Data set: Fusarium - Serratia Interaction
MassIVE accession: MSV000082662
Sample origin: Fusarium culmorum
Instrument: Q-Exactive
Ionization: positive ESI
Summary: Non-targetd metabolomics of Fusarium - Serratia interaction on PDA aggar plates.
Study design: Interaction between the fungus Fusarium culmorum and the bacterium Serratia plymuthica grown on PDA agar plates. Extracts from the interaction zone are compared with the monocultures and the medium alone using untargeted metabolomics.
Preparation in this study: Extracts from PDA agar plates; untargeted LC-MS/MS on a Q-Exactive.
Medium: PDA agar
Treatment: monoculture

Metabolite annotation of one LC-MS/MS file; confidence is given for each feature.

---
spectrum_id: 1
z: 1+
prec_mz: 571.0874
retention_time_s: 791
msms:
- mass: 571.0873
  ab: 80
  assignment: "precursor"
- mass: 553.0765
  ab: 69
  assignment: "C30H17O11+ (loss of H2O)"
- mass: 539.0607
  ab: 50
  assignment: "C29H15O11+ (loss of CH4O)"
- mass: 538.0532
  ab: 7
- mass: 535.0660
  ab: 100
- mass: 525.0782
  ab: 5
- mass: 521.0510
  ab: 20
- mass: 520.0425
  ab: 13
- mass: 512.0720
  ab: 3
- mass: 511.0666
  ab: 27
  assignment: "C28H15O10+ (loss of C2H4O2)"
- mass: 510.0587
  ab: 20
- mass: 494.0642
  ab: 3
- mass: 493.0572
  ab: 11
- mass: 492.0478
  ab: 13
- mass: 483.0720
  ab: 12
  assignment: "C27H15O9+ (loss of C3H4O3)"
- mass: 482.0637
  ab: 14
  assignment: "C27H14O9+•"
- mass: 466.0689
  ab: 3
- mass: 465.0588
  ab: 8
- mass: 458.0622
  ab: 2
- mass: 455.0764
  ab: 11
  assignment: "C26H15O8+"
- mass: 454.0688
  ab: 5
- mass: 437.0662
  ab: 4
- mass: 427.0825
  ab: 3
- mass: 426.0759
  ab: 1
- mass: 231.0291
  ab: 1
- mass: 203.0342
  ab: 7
  assignment: "C11H7O4+"
- mass: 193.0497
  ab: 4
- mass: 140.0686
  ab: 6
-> Likely formula C30H18O12 ([M+H]+, ion C30H19O12+). Estimated probability 0.98.

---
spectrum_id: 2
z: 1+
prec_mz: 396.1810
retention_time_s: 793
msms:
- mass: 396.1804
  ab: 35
  assignment: "precursor"
- mass: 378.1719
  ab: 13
  assignment: "C23H24NO4+ (loss of H2O)"
- mass: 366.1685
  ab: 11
  assignment: "C22H24NO4+ (loss of CH2O)"
- mass: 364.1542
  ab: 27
  assignment: "C22H22NO4+ (loss of CH4O)"
- mass: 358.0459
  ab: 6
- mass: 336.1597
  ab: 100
  assignment: "C21H22NO3+ (loss of C2H4O2)"
- mass: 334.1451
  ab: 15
  assignment: "C21H20NO3+ (loss of C2H6O2)"
- mass: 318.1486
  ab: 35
  assignment: "C21H20NO2+ (loss of C2H6O3)"
- mass: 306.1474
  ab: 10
  assignment: "C20H20NO2+ (loss of C3H6O3)"
- mass: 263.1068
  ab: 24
  assignment: "C18H15O2+"
- mass: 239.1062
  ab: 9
  assignment: "C16H15O2+"
- mass: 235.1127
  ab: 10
  assignment: "C17H15O+"
- mass: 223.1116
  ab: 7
  assignment: "C16H15O+"
- mass: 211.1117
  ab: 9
  assignment: "C15H15O+"
- mass: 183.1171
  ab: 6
  assignment: "C14H15+"
- mass: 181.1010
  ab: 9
  assignment: "C14H13+"
- mass: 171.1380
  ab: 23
  assignment: "C10H19O2+"
-> Ion formula C23H26NO5+; adduct and structure open. Estimated probability 0.96.
Candidates for C23H29NO7 [M+H-2H2O]+, with the chance of each: Fusarin F, CC=C(C=C(C)C=C(C)C=CC=C(C)C(=O)C1(O)C(=O)NC2(CCO)OC21)C(=O)OC 0.04; COC(=O)C(C=C(C)C=C(C)C=CC=C(C)C(=O)C1C(O)=NC2(O)CCOC12)=CCO (in silico) 0.04; CC=C(C=C(C)C(C)=CC=CC=C(C)C(=O)C12OC1C(O)(CCO)NC2=O)C(=O)OC 0.03; none of these 0.89

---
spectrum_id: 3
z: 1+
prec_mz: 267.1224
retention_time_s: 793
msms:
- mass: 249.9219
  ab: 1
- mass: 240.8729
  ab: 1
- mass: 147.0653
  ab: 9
  assignment: "C6H11O4+"
- mass: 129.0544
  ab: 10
  assignment: "C6H9O3+"
- mass: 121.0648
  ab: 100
  assignment: "C8H9O+"
- mass: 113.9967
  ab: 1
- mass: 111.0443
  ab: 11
  assignment: "C6H7O2+"
- mass: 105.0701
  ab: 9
  assignment: "C8H9+"
- mass: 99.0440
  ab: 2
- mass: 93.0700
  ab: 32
  assignment: "C7H9+"
- mass: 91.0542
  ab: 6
  assignment: "C7H7+"
- mass: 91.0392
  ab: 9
  assignment: "C3H7O3+"
- mass: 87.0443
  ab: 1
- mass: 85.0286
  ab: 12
  assignment: "C4H5O2+"
- mass: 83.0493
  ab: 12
  assignment: "C5H7O+"
- mass: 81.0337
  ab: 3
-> Ion formula C14H19O5+; adduct and structure open. Estimated probability 0.99.

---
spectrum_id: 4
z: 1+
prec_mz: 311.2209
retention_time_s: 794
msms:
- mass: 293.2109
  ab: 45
  assignment: "C18H29O3+ (loss of H2O)"
- mass: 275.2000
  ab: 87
  assignment: "C18H27O2+ (loss of 2 H2O)"
- mass: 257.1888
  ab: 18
  assignment: "C18H25O+ (loss of 3 H2O)"
- mass: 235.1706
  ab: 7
  assignment: "C15H23O2+ (loss of C3H8O2)"
- mass: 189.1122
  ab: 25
  assignment: "C9H17O4+"
- mass: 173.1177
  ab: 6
  assignment: "C9H17O3+"
- mass: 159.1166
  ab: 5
  assignment: "C12H15+"
- mass: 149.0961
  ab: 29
  assignment: "C10H13O+"
- mass: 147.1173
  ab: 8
  assignment: "C11H15+"
- mass: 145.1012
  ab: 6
  assignment: "C11H13+"
- mass: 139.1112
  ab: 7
  assignment: "C9H15O+"
- mass: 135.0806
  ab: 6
  assignment: "C9H11O+"
- mass: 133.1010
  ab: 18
  assignment: "C10H13+"
- mass: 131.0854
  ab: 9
  assignment: "C10H11+"
- mass: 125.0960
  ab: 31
  assignment: "C8H13O+"
- mass: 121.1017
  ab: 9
  assignment: "C9H13+"
- mass: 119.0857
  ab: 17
  assignment: "C9H11+"
- mass: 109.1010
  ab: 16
  assignment: "C8H13+"
- mass: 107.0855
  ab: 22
  assignment: "C8H11+"
- mass: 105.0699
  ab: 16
  assignment: "C8H9+"
- mass: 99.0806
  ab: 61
  assignment: "C6H11O+"
- mass: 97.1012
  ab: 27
  assignment: "C7H13+"
- mass: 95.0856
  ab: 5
  assignment: "C7H11+"
- mass: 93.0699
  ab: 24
  assignment: "C7H9+"
- mass: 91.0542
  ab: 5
  assignment: "C7H7+"
- mass: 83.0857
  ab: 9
  assignment: "C6H11+"
- mass: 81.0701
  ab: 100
  assignment: "C6H9+"
- mass: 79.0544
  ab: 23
  assignment: "C6H7+"
-> Ion formula C18H31O4+; adduct and structure open. Estimated probability 1.00.

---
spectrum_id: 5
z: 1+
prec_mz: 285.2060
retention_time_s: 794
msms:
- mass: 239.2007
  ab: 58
  assignment: "C15H27O2+ (loss of CH2O2)"
- mass: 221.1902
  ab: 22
  assignment: "C15H25O+ (loss of CH2O2 + H2O)"
- mass: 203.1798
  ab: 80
  assignment: "C15H23+ (loss of CH6O4)"
- mass: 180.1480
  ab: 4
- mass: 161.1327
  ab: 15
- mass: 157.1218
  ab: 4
  assignment: "C9H17O2+"
- mass: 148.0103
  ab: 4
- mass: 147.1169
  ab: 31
  assignment: "C11H15+"
- mass: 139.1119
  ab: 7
  assignment: "C9H15O+"
- mass: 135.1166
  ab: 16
  assignment: "C10H15+"
- mass: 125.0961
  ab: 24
  assignment: "C8H13O+"
- mass: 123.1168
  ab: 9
  assignment: "C9H15+"
- mass: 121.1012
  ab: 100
  assignment: "C9H13+"
- mass: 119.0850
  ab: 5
  assignment: "C9H11+"
- mass: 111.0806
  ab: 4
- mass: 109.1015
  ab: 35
  assignment: "C8H13+"
- mass: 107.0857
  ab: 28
  assignment: "C8H11+"
- mass: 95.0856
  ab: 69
  assignment: "C7H11+"
- mass: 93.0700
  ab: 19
  assignment: "C7H9+"
- mass: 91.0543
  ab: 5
  assignment: "C7H7+"
- mass: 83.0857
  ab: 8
  assignment: "C6H11+"
- mass: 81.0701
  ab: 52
  assignment: "C6H9+"
- mass: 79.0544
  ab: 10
  assignment: "C6H7+"
-> Likely formula C16H28O4 ([M+H]+, ion C16H29O4+). Estimated probability 0.74.
